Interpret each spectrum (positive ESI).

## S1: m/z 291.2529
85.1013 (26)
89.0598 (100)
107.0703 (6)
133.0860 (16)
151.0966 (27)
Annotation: Likely formula C16H34O4 ([M+H]+, ion C16H35O4+). Class: Organooxygen compounds. tR 10.4 min.
Peaks: 85.1013 C6H13+ | 107.0703 C4H11O3+ | 151.0966 C6H15O4+
Candidates for C16H34O4 [M+H]+, with the chance of each: 2-[2-(2-decoxyethoxy)ethoxy]ethanol, CCCCCCCCCCOCCOCCOCCO, p=0.30 | 2-[2-[2-(8-methylnonoxy)ethoxy]ethoxy]ethanol, CC(C)CCCCCCCOCCOCCOCCO, p=0.16 | 2-[2-[2-(7-methylnonoxy)ethoxy]ethoxy]ethanol, CCC(C)CCCCCCOCCOCCOCCO, p=0.06 | 2-[2-[2-(3-methylnonoxy)ethoxy]ethoxy]ethanol, CCCCCCC(C)CCOCCOCCOCCO, p=0.06 | not listed, p=0.42

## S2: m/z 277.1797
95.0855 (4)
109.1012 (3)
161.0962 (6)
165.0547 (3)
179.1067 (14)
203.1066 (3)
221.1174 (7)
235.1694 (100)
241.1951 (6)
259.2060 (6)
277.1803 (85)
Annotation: The ion is C17H25O3+. tR 10.5 min.
Peaks: 161.0962 C11H13O+ | 179.1067 C11H15O2+ (C6H10O lost) | 221.1174 C13H17O3+ (C4H8 lost) | 235.1694 C15H23O2+ (C2H2O lost) | 277.1803 C17H25O3+ (precursor)
Candidates for C17H24O3 [M+H]+, with the chance of each: CC(=O)OC=C1C=C(C(C)(C)C)C(=O)C(C(C)(C)C)=C1, p=0.26 | (3,6-ditert-butyl-2-formylphenyl) acetate, CC(=O)Oc1c(C(C)(C)C)ccc(C(C)(C)C)c1C=O, p=0.03 | not listed, p=0.71

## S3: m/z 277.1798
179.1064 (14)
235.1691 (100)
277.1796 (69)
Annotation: The ion is C17H25O3+. tR 10.4 min.
Peaks: 179.1064 C11H15O2+ (C6H10O lost) | 235.1691 C15H23O2+ (C2H2O lost) | 277.1796 C17H25O3+ (precursor)

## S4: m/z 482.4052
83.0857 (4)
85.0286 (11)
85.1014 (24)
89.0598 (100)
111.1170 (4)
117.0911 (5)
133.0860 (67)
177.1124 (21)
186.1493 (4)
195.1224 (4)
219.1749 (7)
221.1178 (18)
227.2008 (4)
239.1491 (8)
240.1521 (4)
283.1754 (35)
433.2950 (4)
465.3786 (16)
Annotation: Likely formula C25H52O7 ([M+NH4]+, ion C25H56NO7+). Class: Organooxygen compounds. tR 11.0 min.
Peaks: 83.0857 C6H11+ | 85.0286 C4H5O2+ | 85.1014 C6H13+ | 111.1170 C8H15+ | 117.0911 C6H13O2+ | 219.1749 C15H23O+ | 239.1491 C10H23O6+ | 283.1754 C12H27O7+ | 465.3786 C25H53O7+ (NH3 lost)
Candidates for C25H52O7 [M+NH4]+, with the chance of each: CCCCCCCCCCCCCOCCOCCOCCOCCOCCOCCO, p=0.30 | CC(C)CCCCCCCCCCOCCOCCOCCOCCOCCOCCO, p=0.09 | not listed, p=0.61

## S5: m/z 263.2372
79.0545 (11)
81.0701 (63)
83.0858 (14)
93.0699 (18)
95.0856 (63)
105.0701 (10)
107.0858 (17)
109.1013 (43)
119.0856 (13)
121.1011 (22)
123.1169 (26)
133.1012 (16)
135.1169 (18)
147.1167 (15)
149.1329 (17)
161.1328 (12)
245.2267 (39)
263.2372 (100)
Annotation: The ion is C18H31O+. Class: Fatty Acyls. tR 11.0 min.
Peaks: 79.0545 C6H7+ | 81.0701 C6H9+ | 83.0858 C6H11+ | 93.0699 C7H9+ | 95.0856 C7H11+ | 105.0701 C8H9+ | 107.0858 C8H11+ | 109.1013 C8H13+ | 119.0856 C9H11+ | 121.1011 C9H13+ | 123.1169 C9H15+ | 133.1012 C10H13+ | 135.1169 C10H15+ | 147.1167 C11H15+ | 149.1329 C11H17+ | 161.1328 C12H17+ | 245.2267 C18H29+ (H2O lost) | 263.2372 C18H31O+ (precursor)

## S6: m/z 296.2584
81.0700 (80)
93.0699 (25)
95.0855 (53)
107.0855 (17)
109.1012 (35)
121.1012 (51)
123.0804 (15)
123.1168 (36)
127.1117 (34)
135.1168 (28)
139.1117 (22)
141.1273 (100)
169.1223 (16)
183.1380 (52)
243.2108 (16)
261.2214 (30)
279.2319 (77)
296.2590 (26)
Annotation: The ion is C18H34NO2+. tR 10.3 min.
Peaks: 81.0700 C6H9+ | 93.0699 C7H9+ | 95.0855 C7H11+ | 107.0855 C8H11+ | 109.1012 C8H13+ | 121.1012 C9H13+ | 123.0804 C8H11O+ | 123.1168 C9H15+ | 127.1117 C8H15O+ | 135.1168 C10H15+ | 139.1117 C9H15O+ | 141.1273 C9H17O+ | 169.1223 C10H17O2+ | 183.1380 C11H19O2+ | 243.2108 C18H27+ (2 H2O + NH3 lost) | 261.2214 C18H29O+ (H2O + NH3 lost) | 279.2319 C18H31O2+ (NH3 lost) | 296.2590 C18H34NO2+ (precursor)

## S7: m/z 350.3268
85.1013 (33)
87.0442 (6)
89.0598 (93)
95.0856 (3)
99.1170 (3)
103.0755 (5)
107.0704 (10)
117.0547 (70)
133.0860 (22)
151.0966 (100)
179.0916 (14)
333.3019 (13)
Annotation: Likely formula C19H40O4 ([M+NH4]+, ion C19H44NO4+). tR 11.0 min.
Peaks: 85.1013 C6H13+ | 87.0442 C4H7O2+ | 103.0755 C5H11O2+ | 107.0704 C4H11O3+ | 117.0547 C5H9O3+ | 151.0966 C6H15O4+
Candidates for C19H40O4 [M+NH4]+, with the chance of each: 2-[2-(2-tridecoxyethoxy)ethoxy]ethanol, CCCCCCCCCCCCCOCCOCCOCCO, p=0.48 | not listed, p=0.52

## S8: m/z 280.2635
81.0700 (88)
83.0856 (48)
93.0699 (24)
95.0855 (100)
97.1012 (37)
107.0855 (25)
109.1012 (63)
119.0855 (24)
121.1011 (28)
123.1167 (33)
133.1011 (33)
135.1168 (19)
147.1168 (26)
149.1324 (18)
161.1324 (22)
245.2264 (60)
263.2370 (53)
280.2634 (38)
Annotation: The ion is C18H34NO+. Class: Fatty Acyls. tR 10.6 min.
Peaks: 81.0700 C6H9+ | 83.0856 C6H11+ | 93.0699 C7H9+ | 95.0855 C7H11+ | 97.1012 C7H13+ | 107.0855 C8H11+ | 109.1012 C8H13+ | 119.0855 C9H11+ | 121.1011 C9H13+ | 123.1167 C9H15+ | 133.1011 C10H13+ | 135.1168 C10H15+ | 147.1168 C11H15+ | 149.1324 C11H17+ | 245.2264 C18H29+ (H2O + NH3 lost) | 263.2370 C18H31O+ (NH3 lost) | 280.2634 C18H34NO+ (precursor)

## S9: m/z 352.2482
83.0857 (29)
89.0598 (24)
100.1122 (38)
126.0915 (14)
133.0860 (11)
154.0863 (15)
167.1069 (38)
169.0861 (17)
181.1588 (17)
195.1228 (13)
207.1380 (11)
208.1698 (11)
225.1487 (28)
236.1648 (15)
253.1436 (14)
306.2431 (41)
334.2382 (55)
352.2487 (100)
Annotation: The ion is C20H34NO4+. tR 10.4 min.
Peaks: 83.0857 C6H11+ | 100.1122 C6H14N+ | 126.0915 C7H12NO+ | 154.0863 C8H12NO2+ | 167.1069 C10H15O2+ | 169.0861 C9H13O3+ | 181.1588 C12H21O+ | 207.1380 C13H19O2+ | 208.1698 C13H22NO+ | 225.1487 C13H21O3+ | 236.1648 C14H22NO2+ | 253.1436 C14H21O4+ (C6H13N lost) | 306.2431 C19H32NO2+ (CH2O2 lost) | 334.2382 C20H32NO3+ (H2O lost) | 352.2487 C20H34NO4+ (precursor)

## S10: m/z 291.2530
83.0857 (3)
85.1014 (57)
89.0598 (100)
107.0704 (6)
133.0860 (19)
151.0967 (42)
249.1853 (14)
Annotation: The ion is C16H35O4+. Class: Organooxygen compounds. tR 10.2 min.
Peaks: 85.1014 C6H13+ | 107.0704 C4H11O3+ | 151.0967 C6H15O4+

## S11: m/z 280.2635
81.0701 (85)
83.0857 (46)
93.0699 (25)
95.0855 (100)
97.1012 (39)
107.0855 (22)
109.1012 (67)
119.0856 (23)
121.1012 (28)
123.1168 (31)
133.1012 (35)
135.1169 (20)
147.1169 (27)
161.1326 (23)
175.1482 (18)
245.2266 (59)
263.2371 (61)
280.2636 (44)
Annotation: The ion is C18H34NO+. Class: Fatty Acyls. tR 11.1 min.
Peaks: 81.0701 C6H9+ | 83.0857 C6H11+ | 93.0699 C7H9+ | 95.0855 C7H11+ | 97.1012 C7H13+ | 107.0855 C8H11+ | 109.1012 C8H13+ | 119.0856 C9H11+ | 121.1012 C9H13+ | 123.1168 C9H15+ | 133.1012 C10H13+ | 135.1169 C10H15+ | 147.1169 C11H15+ | 245.2266 C18H29+ (H2O + NH3 lost) | 263.2371 C18H31O+ (NH3 lost) | 280.2636 C18H34NO+ (precursor)

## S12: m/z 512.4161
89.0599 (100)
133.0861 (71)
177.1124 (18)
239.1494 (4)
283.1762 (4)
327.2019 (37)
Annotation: Likely formula C26H54O8 ([M+NH4]+, ion C26H58NO8+). tR 10.8 min.
Peaks: 89.0599 C4H9O2+ | 133.0861 C6H13O3+ | 177.1124 C8H17O4+ | 239.1494 C10H23O6+ | 327.2019 C14H31O8+
Candidates for C26H54O8 [M+NH4]+, with the chance of each: Dodecylheptaglycol, CCCCCCCCCCCCOCCOCCOCCOCCOCCOCCOCCO, p=0.30 | CCCCCCCCCCC(C)OCCOCCOCCOCCOCCOCCOCCO (in silico), p=0.05 | not listed, p=0.65

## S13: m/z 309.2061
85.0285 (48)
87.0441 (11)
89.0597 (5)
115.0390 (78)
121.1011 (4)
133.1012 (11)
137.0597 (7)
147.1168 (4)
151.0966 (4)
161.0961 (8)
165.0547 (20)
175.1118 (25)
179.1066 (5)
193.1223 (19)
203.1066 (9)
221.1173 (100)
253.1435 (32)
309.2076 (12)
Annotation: Likely formula C18H28O4 ([M+H]+, ion C18H29O4+). tR 10.3 min.
Peaks: 85.0285 C4H5O2+ | 87.0441 C4H7O2+ | 115.0390 C5H7O3+ | 133.1012 C10H13+ | 137.0597 C8H9O2+ | 161.0961 C11H13O+ | 165.0547 C9H9O3+ | 175.1118 C12H15O+ | 179.1066 C11H15O2+ | 193.1223 C12H17O2+ | 221.1173 C13H17O3+ (C5H12O lost) | 253.1435 C14H21O4+ (C4H8 lost) | 309.2076 C18H29O4+ (precursor)

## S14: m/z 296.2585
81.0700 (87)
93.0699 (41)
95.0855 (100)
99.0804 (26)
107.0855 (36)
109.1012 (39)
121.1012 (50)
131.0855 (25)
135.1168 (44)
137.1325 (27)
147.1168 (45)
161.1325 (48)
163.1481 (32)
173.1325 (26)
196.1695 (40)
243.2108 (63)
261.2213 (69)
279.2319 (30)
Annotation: The ion is C18H34NO2+. tR 10.4 min.
Peaks: 81.0700 C6H9+ | 93.0699 C7H9+ | 95.0855 C7H11+ | 99.0804 C6H11O+ | 107.0855 C8H11+ | 109.1012 C8H13+ | 121.1012 C9H13+ | 131.0855 C10H11+ | 135.1168 C10H15+ | 137.1325 C10H17+ | 147.1168 C11H15+ | 161.1325 C12H17+ | 163.1481 C12H19+ | 196.1695 C12H22NO+ | 243.2108 C18H27+ (2 H2O + NH3 lost) | 261.2213 C18H29O+ (H2O + NH3 lost) | 279.2319 C18H31O2+ (NH3 lost)

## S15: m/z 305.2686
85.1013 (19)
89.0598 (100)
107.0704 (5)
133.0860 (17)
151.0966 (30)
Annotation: The ion is C17H37O4+. Class: Organooxygen compounds. tR 10.7 min.
Peaks: 85.1013 C6H13+ | 107.0704 C4H11O3+ | 151.0966 C6H15O4+

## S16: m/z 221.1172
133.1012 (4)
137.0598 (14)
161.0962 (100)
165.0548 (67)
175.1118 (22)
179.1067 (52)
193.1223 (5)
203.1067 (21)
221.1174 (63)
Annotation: The ion is C13H17O3+. tR 10.4 min.
Peaks: 137.0598 C8H9O2+ (C5H8O lost) | 161.0962 C11H13O+ (C2H4O2 lost) | 165.0548 C9H9O3+ (C4H8 lost) | 175.1118 C12H15O+ (CH2O2 lost) | 179.1067 C11H15O2+ (C2H2O lost) | 193.1223 C12H17O2+ (CO lost) | 203.1067 C13H15O2+ (H2O lost) | 221.1174 C13H17O3+ (precursor)

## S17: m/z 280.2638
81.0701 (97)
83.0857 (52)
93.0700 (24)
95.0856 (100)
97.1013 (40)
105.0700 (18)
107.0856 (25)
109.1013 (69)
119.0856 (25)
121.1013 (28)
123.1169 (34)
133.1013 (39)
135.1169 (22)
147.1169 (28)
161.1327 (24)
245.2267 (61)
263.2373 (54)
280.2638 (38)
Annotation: The ion is C18H34NO+. tR 10.9 min.
Peaks: 81.0701 C6H9+ | 83.0857 C6H11+ | 93.0700 C7H9+ | 95.0856 C7H11+ | 97.1013 C7H13+ | 105.0700 C8H9+ | 107.0856 C8H11+ | 109.1013 C8H13+ | 119.0856 C9H11+ | 121.1013 C9H13+ | 123.1169 C9H15+ | 133.1013 C10H13+ | 135.1169 C10H15+ | 147.1169 C11H15+ | 245.2267 C18H29+ (H2O + NH3 lost) | 263.2373 C18H31O+ (NH3 lost) | 280.2638 C18H34NO+ (precursor)

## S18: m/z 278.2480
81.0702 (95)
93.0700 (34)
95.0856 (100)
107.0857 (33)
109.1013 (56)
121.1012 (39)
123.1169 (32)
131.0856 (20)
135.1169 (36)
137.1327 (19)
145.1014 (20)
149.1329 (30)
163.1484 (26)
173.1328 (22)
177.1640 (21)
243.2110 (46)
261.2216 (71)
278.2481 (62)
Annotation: The ion is C18H32NO+. tR 10.8 min.
Peaks: 81.0702 C6H9+ | 93.0700 C7H9+ | 95.0856 C7H11+ | 107.0857 C8H11+ | 109.1013 C8H13+ | 121.1012 C9H13+ | 123.1169 C9H15+ | 131.0856 C10H11+ | 135.1169 C10H15+ | 137.1327 C10H17+ | 145.1014 C11H13+ | 149.1329 C11H17+ | 163.1484 C12H19+ | 177.1640 C13H21+ | 243.2110 C18H27+ (H2O + NH3 lost) | 261.2216 C18H29O+ (NH3 lost) | 278.2481 C18H32NO+ (precursor)

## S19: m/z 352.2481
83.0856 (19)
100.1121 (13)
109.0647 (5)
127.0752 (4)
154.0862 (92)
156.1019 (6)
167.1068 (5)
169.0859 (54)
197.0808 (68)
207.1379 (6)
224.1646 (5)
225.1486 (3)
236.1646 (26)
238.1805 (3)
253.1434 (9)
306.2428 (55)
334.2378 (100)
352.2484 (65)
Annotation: The ion is C20H34NO4+. tR 10.5 min.
Peaks: 83.0856 C6H11+ | 100.1121 C6H14N+ | 109.0647 C7H9O+ | 154.0862 C8H12NO2+ | 156.1019 C8H14NO2+ | 167.1068 C10H15O2+ | 169.0859 C9H13O3+ | 197.0808 C10H13O4+ | 207.1379 C13H19O2+ | 224.1646 C13H22NO2+ | 236.1646 C14H22NO2+ | 253.1434 C14H21O4+ (C6H13N lost) | 306.2428 C19H32NO2+ (CH2O2 lost) | 334.2378 C20H32NO3+ (H2O lost) | 352.2484 C20H34NO4+ (precursor)

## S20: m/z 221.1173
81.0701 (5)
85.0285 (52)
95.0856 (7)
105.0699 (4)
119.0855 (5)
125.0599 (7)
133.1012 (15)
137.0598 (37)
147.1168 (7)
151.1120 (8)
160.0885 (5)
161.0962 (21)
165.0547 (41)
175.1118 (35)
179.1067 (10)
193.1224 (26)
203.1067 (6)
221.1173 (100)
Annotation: The ion is C13H17O3+. tR 10.3 min.
Peaks: 81.0701 C6H9+ | 85.0285 C4H5O2+ | 95.0856 C7H11+ | 105.0699 C8H9+ | 119.0855 C9H11+ | 125.0599 C7H9O2+ (C6H8O lost) | 133.1012 C10H13+ (C3H4O3 lost) | 137.0598 C8H9O2+ (C5H8O lost) | 147.1168 C11H15+ (C2H2O3 lost) | 151.1120 C10H15O+ (C3H2O2 lost) | 161.0962 C11H13O+ (C2H4O2 lost) | 165.0547 C9H9O3+ (C4H8 lost) | 175.1118 C12H15O+ (CH2O2 lost) | 179.1067 C11H15O2+ (C2H2O lost) | 193.1224 C12H17O2+ (CO lost) | 203.1067 C13H15O2+ (H2O lost) | 221.1173 C13H17O3+ (precursor)

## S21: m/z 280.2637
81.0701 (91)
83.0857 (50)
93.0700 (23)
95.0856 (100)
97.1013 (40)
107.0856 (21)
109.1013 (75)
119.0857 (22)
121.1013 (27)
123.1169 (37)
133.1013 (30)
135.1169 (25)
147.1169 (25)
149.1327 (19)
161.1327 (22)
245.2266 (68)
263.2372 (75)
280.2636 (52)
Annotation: The ion is C18H34NO+. Class: Fatty Acyls. tR 11.0 min.
Peaks: 81.0701 C6H9+ | 83.0857 C6H11+ | 93.0700 C7H9+ | 95.0856 C7H11+ | 97.1013 C7H13+ | 107.0856 C8H11+ | 109.1013 C8H13+ | 119.0857 C9H11+ | 121.1013 C9H13+ | 123.1169 C9H15+ | 133.1013 C10H13+ | 135.1169 C10H15+ | 147.1169 C11H15+ | 149.1327 C11H17+ | 245.2266 C18H29+ (H2O + NH3 lost) | 263.2372 C18H31O+ (NH3 lost) | 280.2636 C18H34NO+ (precursor)

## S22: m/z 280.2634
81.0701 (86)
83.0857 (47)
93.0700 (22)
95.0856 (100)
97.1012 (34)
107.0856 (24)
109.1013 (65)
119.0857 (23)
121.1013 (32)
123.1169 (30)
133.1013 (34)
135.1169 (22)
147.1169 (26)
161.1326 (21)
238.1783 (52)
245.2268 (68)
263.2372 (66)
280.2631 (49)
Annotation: The ion is C18H34NO+. tR 10.4 min.
Peaks: 81.0701 C6H9+ | 83.0857 C6H11+ | 93.0700 C7H9+ | 95.0856 C7H11+ | 97.1012 C7H13+ | 107.0856 C8H11+ | 109.1013 C8H13+ | 119.0857 C9H11+ | 121.1013 C9H13+ | 123.1169 C9H15+ | 133.1013 C10H13+ | 135.1169 C10H15+ | 147.1169 C11H15+ | 245.2268 C18H29+ (H2O + NH3 lost) | 263.2372 C18H31O+ (NH3 lost) | 280.2631 C18H34NO+ (precursor)

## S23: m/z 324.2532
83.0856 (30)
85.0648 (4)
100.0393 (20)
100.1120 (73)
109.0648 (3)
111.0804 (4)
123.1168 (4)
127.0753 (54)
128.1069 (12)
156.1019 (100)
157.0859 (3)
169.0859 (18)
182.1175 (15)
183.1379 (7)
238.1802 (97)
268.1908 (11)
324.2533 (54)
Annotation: The ion is C19H34NO3+. tR 10.7 min.
Peaks: 83.0856 C6H11+ | 85.0648 C5H9O+ | 100.0393 C4H6NO2+ | 100.1120 C6H14N+ | 127.0753 C7H11O2+ | 128.1069 C7H14NO+ | 156.1019 C8H14NO2+ | 169.0859 C9H13O3+ | 182.1175 C10H16NO2+ | 183.1379 C11H19O2+ | 238.1802 C14H24NO2+ (C5H10O lost) | 268.1908 C15H26NO3+ (C4H8 lost) | 324.2533 C19H34NO3+ (precursor)

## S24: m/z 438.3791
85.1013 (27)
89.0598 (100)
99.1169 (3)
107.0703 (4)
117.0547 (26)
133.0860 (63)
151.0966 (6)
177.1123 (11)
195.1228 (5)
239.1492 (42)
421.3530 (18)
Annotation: Likely formula C23H48O6 ([M+NH4]+, ion C23H52NO6+). Class: Organooxygen compounds. tR 11.0 min.
Peaks: 85.1013 C6H13+ | 107.0703 C4H11O3+ | 117.0547 C5H9O3+ | 151.0966 C6H15O4+ | 195.1228 C8H19O5+ | 239.1492 C10H23O6+ | 421.3530 C23H49O6+ (NH3 lost)
Candidates for C23H48O6 [M+NH4]+, with the chance of each: 2-[2-[2-[2-(2-tridecoxyethoxy)ethoxy]ethoxy]ethoxy]ethanol, CCCCCCCCCCCCCOCCOCCOCCOCCOCCO, p=0.30 | not listed, p=0.70

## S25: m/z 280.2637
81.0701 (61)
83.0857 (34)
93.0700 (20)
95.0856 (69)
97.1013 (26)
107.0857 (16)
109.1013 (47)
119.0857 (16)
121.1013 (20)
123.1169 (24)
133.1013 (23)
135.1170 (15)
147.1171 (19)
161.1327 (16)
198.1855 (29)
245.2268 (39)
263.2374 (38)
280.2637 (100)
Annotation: The ion is C18H34NO+. Class: Fatty Acyls. tR 10.8 min.
Peaks: 81.0701 C6H9+ | 83.0857 C6H11+ | 93.0700 C7H9+ | 95.0856 C7H11+ | 97.1013 C7H13+ | 107.0857 C8H11+ | 109.1013 C8H13+ | 119.0857 C9H11+ | 121.1013 C9H13+ | 123.1169 C9H15+ | 133.1013 C10H13+ | 135.1170 C10H15+ | 147.1171 C11H15+ | 198.1855 C12H24NO+ (C6H10 lost) | 245.2268 C18H29+ (H2O + NH3 lost) | 263.2374 C18H31O+ (NH3 lost) | 280.2637 C18H34NO+ (precursor)

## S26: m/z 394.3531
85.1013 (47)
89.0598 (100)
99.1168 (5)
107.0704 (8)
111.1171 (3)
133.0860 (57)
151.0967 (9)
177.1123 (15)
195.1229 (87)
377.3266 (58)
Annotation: Likely formula C21H44O5 ([M+NH4]+, ion C21H48NO5+). Class: Organooxygen compounds. tR 10.9 min.
Peaks: 85.1013 C6H13+ | 99.1168 C7H15+ | 107.0704 C4H11O3+ | 151.0967 C6H15O4+ | 195.1229 C8H19O5+ | 377.3266 C21H45O5+ (NH3 lost)
Candidates for C21H44O5 [M+NH4]+, with the chance of each: 2-[2-[2-(2-tridecoxyethoxy)ethoxy]ethoxy]ethanol, CCCCCCCCCCCCCOCCOCCOCCOCCO, p=0.39 | 2-[2-[2-[2-(11-methyldodecoxy)ethoxy]ethoxy]ethoxy]ethanol, CC(C)CCCCCCCCCCOCCOCCOCCOCCO, p=0.11 | CCCCCCCCCC(C)CCOCCOCCOCCOCCO (in silico), p=0.03 | not listed, p=0.47

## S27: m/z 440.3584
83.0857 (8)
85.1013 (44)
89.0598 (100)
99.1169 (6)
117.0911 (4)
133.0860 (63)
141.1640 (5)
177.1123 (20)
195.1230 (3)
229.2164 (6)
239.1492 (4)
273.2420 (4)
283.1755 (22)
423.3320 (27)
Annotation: Likely formula C22H46O7 ([M+NH4]+, ion C22H50NO7+). Class: Organooxygen compounds. tR 10.2 min.
Peaks: 83.0857 C6H11+ | 85.1013 C6H13+ | 89.0598 C4H9O2+ | 99.1169 C7H15+ | 117.0911 C6H13O2+ | 133.0860 C6H13O3+ | 141.1640 C10H21+ | 177.1123 C8H17O4+ | 229.2164 C14H29O2+ | 283.1755 C12H27O7+ | 423.3320 C22H47O7+ (NH3 lost)
Candidates for C22H46O7 [M+NH4]+, with the chance of each: CCCCCCCCCCOCCOCCOCCOCCOCCOCCO, p=0.45 | CC(C)CCCCCCCOCCOCCOCCOCCOCCOCCO, p=0.06 | not listed, p=0.49

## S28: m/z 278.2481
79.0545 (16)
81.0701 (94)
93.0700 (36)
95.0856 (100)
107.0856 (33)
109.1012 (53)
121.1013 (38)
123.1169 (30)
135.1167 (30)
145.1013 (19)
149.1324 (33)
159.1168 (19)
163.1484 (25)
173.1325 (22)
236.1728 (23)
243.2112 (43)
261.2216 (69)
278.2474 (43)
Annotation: The ion is C18H32NO+. tR 11.0 min.
Peaks: 79.0545 C6H7+ | 81.0701 C6H9+ | 93.0700 C7H9+ | 95.0856 C7H11+ | 107.0856 C8H11+ | 109.1012 C8H13+ | 121.1013 C9H13+ | 123.1169 C9H15+ | 135.1167 C10H15+ | 145.1013 C11H13+ | 149.1324 C11H17+ | 163.1484 C12H19+ | 243.2112 C18H27+ (H2O + NH3 lost) | 261.2216 C18H29O+ (NH3 lost) | 278.2474 C18H32NO+ (precursor)

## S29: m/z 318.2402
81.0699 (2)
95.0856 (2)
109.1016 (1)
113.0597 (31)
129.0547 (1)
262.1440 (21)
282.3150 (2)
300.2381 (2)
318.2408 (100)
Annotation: The ion is C18H33NNaO2+. Another ion of the same compound would help confirm this. tR 10.5 min.
Peaks: 81.0699 C6H9+ | 95.0856 C7H11+ | 113.0597 C6H9O2+ | 318.2408 C18H33NNaO2+ (precursor)

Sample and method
Source given for the study: environmental samples
Acquired on: Q Exactive
Material: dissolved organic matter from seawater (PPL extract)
Extract: solid phase extraction (PPL), methanol
Method: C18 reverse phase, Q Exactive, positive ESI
Dataset: Lab ETNP 2017 and 2018
